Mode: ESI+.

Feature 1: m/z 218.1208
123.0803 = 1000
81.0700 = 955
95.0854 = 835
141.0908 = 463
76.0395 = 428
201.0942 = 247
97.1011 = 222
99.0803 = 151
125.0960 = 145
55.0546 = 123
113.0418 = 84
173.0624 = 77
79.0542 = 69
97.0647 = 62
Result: Best ion formula, uncertain: C10H20NO2S+. Estimated probability 0.68. Retention 173 s.
Assigned peaks: 201.0942 C10H17O2S+; 173.0624 C8H13O2S+; 141.0908 C8H13O2+; 125.0960 C8H13O+; 123.0803 C8H11O+; 113.0418 C6H9S+; 99.0803 C6H11O+; 97.1011 C7H13+; 97.0647 C6H9O+; 95.0854 C7H11+; 81.0700 C6H9+; 79.0542 C6H7+; 76.0395 C2H6NO2+; 55.0546 C4H7+

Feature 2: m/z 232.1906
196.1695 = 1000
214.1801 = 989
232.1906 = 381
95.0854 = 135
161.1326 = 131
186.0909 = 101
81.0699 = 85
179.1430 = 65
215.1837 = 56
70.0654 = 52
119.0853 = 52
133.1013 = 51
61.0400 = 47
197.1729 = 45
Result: Ion C12H26NO3+, likely [M+H]+ of C12H25NO3; structure open. Estimated probability 0.82. Retention 169 s.
Assigned peaks: 232.1906 C12H26NO3+ precursor; 214.1801 C12H24NO2+; 196.1695 C12H22NO+; 179.1430 C12H19O+; 161.1326 C12H17+; 133.1013 C10H13+; 119.0853 C9H11+; 95.0854 C7H11+; 81.0699 C6H9+; 70.0654 C4H8N+

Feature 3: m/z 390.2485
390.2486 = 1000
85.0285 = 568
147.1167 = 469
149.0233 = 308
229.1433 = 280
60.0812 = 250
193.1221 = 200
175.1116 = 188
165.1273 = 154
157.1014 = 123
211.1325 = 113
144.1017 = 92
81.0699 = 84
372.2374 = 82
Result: Ion C19H36NO7+, likely [M+H]+ of C19H35NO7; structure open. Estimated probability 0.97. Retention 176 s.
Assigned peaks: 390.2486 C19H36NO7+ precursor; 372.2374 C19H34NO6+; 229.1433 C12H21O4+; 211.1325 C12H19O3+; 193.1221 C12H17O2+; 175.1116 C12H15O+; 165.1273 C11H17O+; 157.1014 C12H13+; 149.0233 C8H5O3+; 147.1167 C11H15+; 144.1017 C7H14NO2+; 85.0285 C4H5O2+; 81.0699 C6H9+; 60.0812 C3H10N+

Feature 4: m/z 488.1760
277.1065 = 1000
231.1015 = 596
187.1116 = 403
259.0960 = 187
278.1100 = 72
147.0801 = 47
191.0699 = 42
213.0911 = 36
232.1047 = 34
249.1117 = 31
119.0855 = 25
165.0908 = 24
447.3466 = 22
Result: Ion C21H30NO12+, likely [M+NH4]+ of C21H26O12; structure open. Estimated probability 0.95. Retention 170 s.
Assigned peaks: 277.1065 C15H17O5+; 259.0960 C15H15O4+; 231.1015 C14H15O3+; 191.0699 C11H11O3+; 187.1116 C13H15O+; 147.0801 C10H11O+

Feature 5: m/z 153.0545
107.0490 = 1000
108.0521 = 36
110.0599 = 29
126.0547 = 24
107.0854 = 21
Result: Composition C8H9O3+; not identified further. Estimated probability 1.00. Retention 173 s.
Assigned peaks: 107.0490 C7H7O+

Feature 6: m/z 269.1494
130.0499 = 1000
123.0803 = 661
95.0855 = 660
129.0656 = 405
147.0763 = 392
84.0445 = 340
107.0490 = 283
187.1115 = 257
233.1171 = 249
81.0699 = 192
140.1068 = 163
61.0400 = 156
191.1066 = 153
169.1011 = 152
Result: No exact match. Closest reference: FA 10:2 amide of glutamine ([M+H]+ 297.1809), shifted by -28.0313 (-C2H4). Likely C13H20N2O4, observed as [M+H]+. Most simply C2H4 fewer (chain two carbons shorter), position undetermined. Treat the relationship as a lead only. Retention 165 s.
Assigned peaks: 191.1066 C12H15O2+; 147.0763 C5H11N2O3+; 140.1068 C8H14NO+; 130.0499 C5H8NO3+; 129.0656 C5H9N2O2+; 123.0803 C8H11O+; 107.0490 C7H7O+; 95.0855 C7H11+; 84.0445 C4H6NO+; 81.0699 C6H9+

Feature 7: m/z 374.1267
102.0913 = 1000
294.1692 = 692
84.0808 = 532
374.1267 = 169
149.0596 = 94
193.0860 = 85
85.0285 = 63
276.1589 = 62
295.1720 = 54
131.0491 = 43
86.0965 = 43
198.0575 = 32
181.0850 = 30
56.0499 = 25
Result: Ion C16H24NO7S+, likely [M+H]+ of C16H23NO7S; structure open. Estimated probability 0.94. Retention 170 s.
Assigned peaks: 374.1267 C16H24NO7S+ precursor; 294.1692 C16H24NO4+; 276.1589 C16H22NO3+; 193.0860 C11H13O3+; 149.0596 C9H9O2+; 131.0491 C9H7O+; 102.0913 C5H12NO+; 86.0965 C5H12N+; 85.0285 C4H5O2+; 84.0808 C5H10N+
Chance of each structure for C16H23NO7S [M+H]+: O=C(CCCCc1ccc(O)c(OS(=O)(=O)O)c1)N1CCC(O)CC1: 46%; O=C(CCCCc1ccc(O)c(OS(=O)(=O)O)c1)N1CCCC(O)C1 (in silico): 3%; not listed: 51%

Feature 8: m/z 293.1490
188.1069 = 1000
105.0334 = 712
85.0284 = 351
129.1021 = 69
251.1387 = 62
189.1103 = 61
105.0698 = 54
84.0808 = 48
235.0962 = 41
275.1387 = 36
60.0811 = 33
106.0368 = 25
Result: Composition C15H21N2O4+; not identified further. Likely class: Benzene and substituted derivatives. Estimated probability 1.00. Retention 167 s.
Assigned peaks: 251.1387 C13H19N2O3+; 235.0962 C13H15O4+; 188.1069 C12H14NO+; 129.1021 C6H13N2O+; 105.0698 C8H9+; 105.0334 C7H5O+; 85.0284 C4H5O2+; 84.0808 C5H10N+

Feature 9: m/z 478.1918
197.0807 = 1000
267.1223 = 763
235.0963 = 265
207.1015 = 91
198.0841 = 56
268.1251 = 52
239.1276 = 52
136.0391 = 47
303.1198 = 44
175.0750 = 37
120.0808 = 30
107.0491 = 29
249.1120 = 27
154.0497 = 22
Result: Ion C20H32NO12+, likely [M+NH4]+ of C20H28O12; structure open. Estimated probability 0.95. Retention 176 s.
Assigned peaks: 267.1223 C14H19O5+; 239.1276 C13H19O4+; 235.0963 C13H15O4+; 207.1015 C12H15O3+; 197.0807 C10H13O4+

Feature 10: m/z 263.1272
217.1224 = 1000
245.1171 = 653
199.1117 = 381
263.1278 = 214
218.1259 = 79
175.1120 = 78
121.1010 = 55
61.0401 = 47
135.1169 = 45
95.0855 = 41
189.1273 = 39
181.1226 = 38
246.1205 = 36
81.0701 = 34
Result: Composition C15H19O4+; not identified further. Estimated probability 1.00. Retention 176 s.
Assigned peaks: 263.1278 C15H19O4+ precursor; 245.1171 C15H17O3+; 217.1224 C14H17O2+; 199.1117 C14H15O+; 175.1120 C12H15O+; 135.1169 C10H15+; 121.1010 C9H13+; 95.0855 C7H11+

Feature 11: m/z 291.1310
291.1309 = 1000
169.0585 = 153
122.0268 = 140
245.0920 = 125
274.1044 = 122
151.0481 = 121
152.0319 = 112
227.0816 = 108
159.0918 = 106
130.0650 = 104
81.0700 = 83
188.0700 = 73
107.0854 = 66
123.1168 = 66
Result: Ion C13H20N2NaO4+, likely [M+Na]+ of C13H20N2O4; structure open. Likely class: Carboxylic acids and derivatives. Estimated probability 0.91. Retention 169 s.
Assigned peaks: 291.1309 C13H20N2NaO4+ precursor; 274.1044 C13H17NNaO4+; 188.0700 C11H10NO2+; 169.0585 C5H10N2NaO3+; 159.0918 C10H11N2+; 152.0319 C5H7NNaO3+; 151.0481 C5H8N2NaO2+; 130.0650 C9H8N+; 123.1168 C9H15+; 107.0854 C8H11+; 81.0700 C6H9+

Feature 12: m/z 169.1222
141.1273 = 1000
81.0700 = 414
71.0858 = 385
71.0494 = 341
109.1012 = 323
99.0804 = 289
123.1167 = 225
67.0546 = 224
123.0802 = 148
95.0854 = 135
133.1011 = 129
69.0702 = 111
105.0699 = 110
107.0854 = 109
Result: Composition C10H17O2+; not identified further. Estimated probability 1.00. Retention 174 s.
Assigned peaks: 141.1273 C9H17O+; 133.1011 C10H13+; 123.1167 C9H15+; 123.0802 C8H11O+; 109.1012 C8H13+; 107.0854 C8H11+; 105.0699 C8H9+; 99.0804 C6H11O+; 95.0854 C7H11+; 81.0700 C6H9+; 71.0858 C5H11+; 71.0494 C4H7O+; 69.0702 C5H9+; 67.0546 C5H7+

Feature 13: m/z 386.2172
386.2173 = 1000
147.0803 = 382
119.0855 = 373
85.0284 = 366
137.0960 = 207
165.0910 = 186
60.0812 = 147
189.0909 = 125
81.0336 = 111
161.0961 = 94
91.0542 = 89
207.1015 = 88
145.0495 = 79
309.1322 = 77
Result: Ion C19H32NO7+, likely [M+H]+ of C19H31NO7; structure open. Likely class: Fatty Acyls. Estimated probability 0.91. Retention 172 s.
Assigned peaks: 386.2173 C19H32NO7+ precursor; 309.1322 C16H21O6+; 207.1015 C12H15O3+; 189.0909 C12H13O2+; 165.0910 C10H13O2+; 161.0961 C11H13O+; 147.0803 C10H11O+; 145.0495 C6H9O4+; 137.0960 C9H13O+; 119.0855 C9H11+; 91.0542 C7H7+; 85.0284 C4H5O2+; 81.0336 C5H5O+; 60.0812 C3H10N+

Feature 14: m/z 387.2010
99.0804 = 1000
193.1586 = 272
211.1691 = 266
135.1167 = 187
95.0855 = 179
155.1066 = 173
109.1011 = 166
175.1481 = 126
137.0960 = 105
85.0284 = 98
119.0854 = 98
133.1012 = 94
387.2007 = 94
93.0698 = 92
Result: Composition C19H31O8+; not identified further. Estimated probability 0.99. Retention 174 s.
Assigned peaks: 387.2007 C19H31O8+ precursor; 211.1691 C13H23O2+; 193.1586 C13H21O+; 175.1481 C13H19+; 155.1066 C9H15O2+; 137.0960 C9H13O+; 135.1167 C10H15+; 133.1012 C10H13+; 119.0854 C9H11+; 109.1011 C8H13+; 99.0804 C6H11O+; 95.0855 C7H11+; 93.0698 C7H9+; 85.0284 C4H5O2+

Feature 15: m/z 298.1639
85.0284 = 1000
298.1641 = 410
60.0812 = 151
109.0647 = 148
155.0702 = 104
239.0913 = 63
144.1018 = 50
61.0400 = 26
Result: Composition C15H24NO5+; not identified further. Another ion of the same compound would help confirm this. Estimated probability 0.92. Retention 167 s.
Assigned peaks: 298.1641 C15H24NO5+ precursor; 239.0913 C12H15O5+; 155.0702 C8H11O3+; 144.1018 C7H14NO2+; 109.0647 C7H9O+; 85.0284 C4H5O2+; 60.0812 C3H10N+

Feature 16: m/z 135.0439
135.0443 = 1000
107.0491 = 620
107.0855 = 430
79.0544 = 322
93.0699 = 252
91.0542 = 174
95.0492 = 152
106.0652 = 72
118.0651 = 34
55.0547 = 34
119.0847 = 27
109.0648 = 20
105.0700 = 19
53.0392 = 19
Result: Composition C8H7O2+; not identified further. Estimated probability 1.00. Retention 172 s.
Assigned peaks: 135.0443 C8H7O2+ precursor; 107.0491 C7H7O+; 91.0542 C7H7+; 79.0544 C6H7+

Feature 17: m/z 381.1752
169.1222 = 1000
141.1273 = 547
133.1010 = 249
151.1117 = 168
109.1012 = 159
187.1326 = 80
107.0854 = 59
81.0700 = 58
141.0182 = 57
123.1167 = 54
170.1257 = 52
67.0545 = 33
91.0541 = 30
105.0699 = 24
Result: Ion C16H29O10+, likely [M+H]+ of C16H28O10; structure open. Estimated probability 0.98. Retention 175 s.
Assigned peaks: 187.1326 C10H19O3+; 169.1222 C10H17O2+; 151.1117 C10H15O+; 141.1273 C9H17O+; 141.0182 C6H5O4+; 133.1010 C10H13+; 123.1167 C9H15+; 109.1012 C8H13+; 107.0854 C8H11+; 81.0700 C6H9+

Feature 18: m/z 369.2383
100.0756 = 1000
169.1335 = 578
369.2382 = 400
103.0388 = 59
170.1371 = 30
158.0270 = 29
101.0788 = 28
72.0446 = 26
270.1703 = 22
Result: Best ion formula, uncertain: C19H33N2O5+. Estimated probability 0.90. Retention 173 s.
Assigned peaks: 369.2382 C19H33N2O5+ precursor; 169.1335 C9H17N2O+; 103.0388 C4H7O3+; 100.0756 C5H10NO+

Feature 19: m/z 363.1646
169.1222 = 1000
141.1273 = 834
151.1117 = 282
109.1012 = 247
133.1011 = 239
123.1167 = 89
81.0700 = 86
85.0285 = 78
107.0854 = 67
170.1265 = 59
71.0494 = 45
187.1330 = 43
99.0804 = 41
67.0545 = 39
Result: Composition C16H27O9+; not identified further. Estimated probability 1.00. Retention 174 s.
Assigned peaks: 187.1330 C10H19O3+; 169.1222 C10H17O2+; 151.1117 C10H15O+; 141.1273 C9H17O+; 133.1011 C10H13+; 123.1167 C9H15+; 109.1012 C8H13+; 107.0854 C8H11+; 99.0804 C6H11O+; 85.0285 C4H5O2+; 81.0700 C6H9+; 71.0494 C4H7O+

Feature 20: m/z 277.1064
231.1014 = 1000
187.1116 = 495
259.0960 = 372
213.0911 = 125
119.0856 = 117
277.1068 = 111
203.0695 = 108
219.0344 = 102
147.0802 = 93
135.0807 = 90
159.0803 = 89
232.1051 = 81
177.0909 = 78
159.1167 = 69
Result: Composition C15H17O5+; not identified further. Estimated probability 1.00. Retention 171 s.
Assigned peaks: 277.1068 C15H17O5+ precursor; 259.0960 C15H15O4+; 231.1014 C14H15O3+; 213.0911 C14H13O2+; 203.0695 C12H11O3+; 187.1116 C13H15O+; 177.0909 C11H13O2+; 159.1167 C12H15+; 159.0803 C11H11O+; 147.0802 C10H11O+; 135.0807 C9H11O+; 119.0856 C9H11+

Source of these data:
Source: Homo sapiens
Instrument: Q Exactive
Preparation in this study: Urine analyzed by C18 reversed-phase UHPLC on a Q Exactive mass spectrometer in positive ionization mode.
Sample metadata: method: C18 RP-UHPLC positive mode, Q Exactive; material: urine; clinical group: type 1 diabetes
Study: SEED Grants - - Urine
Tags: GNPS, Urine, SEED Grants, Metabolomics
